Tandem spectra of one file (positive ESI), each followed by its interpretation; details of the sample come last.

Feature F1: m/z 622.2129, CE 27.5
[151.0389, 1000] (C8H7O3+); [137.0597, 499] (C8H9O2+); [319.0810, 426] (C16H15O7+); [139.0390, 419] (C7H7O3+); [275.0915, 354] (C15H15O5+); [85.0288, 157] (C4H5O2+); [163.0389, 130] (C9H7O3+); [443.1318, 126]; [125.0599, 122] (C7H9O2+); [123.0446, 77] (C7H7O2+); [169.0499, 61] (C8H9O4+); [109.0287, 57] (C6H5O2+); [97.0288, 55] (C5H5O2+); [301.0718, 53] (C16H13O6+); [133.0289, 49] (C8H5O2+); [122.0368, 37]; [111.0445, 36]; [181.0501, 36]
Which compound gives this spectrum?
Ion C29H36NO14+, likely [M+NH4]+ of C29H32O14; structure open. Confidence 0.99.
Possible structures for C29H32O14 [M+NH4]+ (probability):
  COc1ccc(OCC(=O)c2ccc(OCC3OC(OC(C)=O)C(OC(C)=O)C(OC(C)=O)C3OC(C)=O)cc2O)cc1 0.05
  COc1ccc(OCC(=O)c2ccc(OC3OC(COC(C)=O)C(OC(C)=O)C(OC(C)=O)C3OC(C)=O)cc2O)cc1 0.05
  not listed 0.90

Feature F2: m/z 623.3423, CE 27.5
[443.2794, 1000] (C27H39O5+ (loss of C6H12O6)); [81.0705, 639] (C6H9+); [67.0550, 537] (C5H7+); [91.0547, 506] (C7H7+); [131.0856, 505] (C10H11+); [105.0699, 483] (C8H9+); [93.0702, 479] (C7H9+); [129.0700, 457] (C10H9+); [461.2868, 410]; [351.2309, 396]; [117.0703, 394] (C9H9+); [79.0548, 385] (C6H7+); [95.0858, 346] (C7H11+); [143.0860, 333] (C11H11+); [107.0857, 291] (C8H11+); [369.2436, 285] (C24H33O3+); [85.0288, 274] (C4H5O2+); [119.0860, 270] (C9H11+)
Annotation?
The ion is C33H51O11+. Confidence 0.97.

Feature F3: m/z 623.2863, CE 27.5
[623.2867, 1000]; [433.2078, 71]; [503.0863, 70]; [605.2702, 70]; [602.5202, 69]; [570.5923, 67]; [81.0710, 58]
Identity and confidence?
Unassigned.

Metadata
Study organism: Ginkgo biloba
Acquired on: Q Exactive
Title: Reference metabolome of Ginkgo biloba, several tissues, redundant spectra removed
